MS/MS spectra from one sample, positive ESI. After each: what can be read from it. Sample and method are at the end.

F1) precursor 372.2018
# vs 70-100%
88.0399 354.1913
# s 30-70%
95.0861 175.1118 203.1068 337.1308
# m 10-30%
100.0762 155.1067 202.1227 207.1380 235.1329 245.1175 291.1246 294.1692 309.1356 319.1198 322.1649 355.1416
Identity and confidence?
Composition C18H30NO7+; not identified further. RT = 258 s.
Annotated peaks: 354.1913 C18H28NO6+; 322.1649 C17H24NO5+; 245.1175 C15H17O3+; 235.1329 C14H19O3+; 207.1380 C13H19O2+; 203.1068 C13H15O2+; 202.1227 C13H16NO+; 175.1118 C12H15O+; 155.1067 C9H15O2+; 100.0762 C5H10NO+; 95.0861 C7H11+; 88.0399 C3H6NO2+

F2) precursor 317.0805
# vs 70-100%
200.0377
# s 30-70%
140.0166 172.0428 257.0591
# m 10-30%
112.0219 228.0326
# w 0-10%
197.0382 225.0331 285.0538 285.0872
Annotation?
Ion C12H17N2O6S+, likely [M+H]+ of C12H16N2O6S; structure open. Class: Carboxylic acids and derivatives. RT = 261 s.
Annotated peaks: 285.0538 C11H13N2O5S+; 257.0591 C10H13N2O4S+; 228.0326 C9H10NO4S+; 225.0331 C9H9N2O3S+; 200.0377 C8H10NO3S+; 197.0382 C8H9N2O2S+; 172.0428 C7H10NO2S+; 140.0166 C6H6NOS+; 112.0219 C5H6NS+
Chance of each structure for C12H16N2O6S [M+H]+: COC(=O)CNC(=O)C1CSC2(C(=O)OC)CCC(=O)N12 (in silico): 11%; not listed: 89%

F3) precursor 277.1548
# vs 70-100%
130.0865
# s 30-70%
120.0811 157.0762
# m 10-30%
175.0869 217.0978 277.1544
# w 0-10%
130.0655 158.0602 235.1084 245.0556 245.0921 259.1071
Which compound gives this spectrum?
Ion formula probably C15H21N2O3+. RT = 263 s.
Annotated peaks: 277.1544 precursor; 235.1084 C12H15N2O3+; 217.0978 C12H13N2O2+; 175.0869 C10H11N2O+; 158.0602 C10H8NO+; 157.0762 C10H9N2+; 130.0865 C6H12NO2+; 130.0655 C9H8N+; 120.0811 C8H10N+

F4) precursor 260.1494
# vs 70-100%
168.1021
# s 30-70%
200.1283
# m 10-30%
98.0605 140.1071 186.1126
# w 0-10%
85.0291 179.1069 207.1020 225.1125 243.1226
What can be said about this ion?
Composition C12H22NO5+; not identified further. RT = 274 s.
Annotated peaks: 243.1226 C12H19O5+; 225.1125 C12H17O4+; 207.1020 C12H15O3+; 200.1283 C10H18NO3+; 186.1126 C9H16NO3+; 179.1069 C11H15O2+; 168.1021 C9H14NO2+; 140.1071 C8H14NO+; 98.0605 C5H8NO+; 85.0291 C4H5O2+

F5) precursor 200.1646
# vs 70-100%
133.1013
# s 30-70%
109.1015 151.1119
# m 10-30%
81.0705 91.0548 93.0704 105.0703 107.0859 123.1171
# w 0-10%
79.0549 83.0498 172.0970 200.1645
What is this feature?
Composition C11H22NO2+; not identified further. RT = 295 s.
Annotated peaks: 200.1645 precursor; 151.1119 C10H15O+; 133.1013 C10H13+; 123.1171 C9H15+; 109.1015 C8H13+; 107.0859 C8H11+; 105.0703 C8H9+; 93.0704 C7H9+; 91.0548 C7H7+; 83.0498 C5H7O+; 81.0705 C6H9+; 79.0549 C6H7+

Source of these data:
Source given for the study: environmental samples
Mass spectrometer: Q Exactive
Preparation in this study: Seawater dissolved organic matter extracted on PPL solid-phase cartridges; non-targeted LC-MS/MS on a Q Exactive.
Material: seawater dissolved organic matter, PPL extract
Extract: PPL solid-phase extraction
Setting: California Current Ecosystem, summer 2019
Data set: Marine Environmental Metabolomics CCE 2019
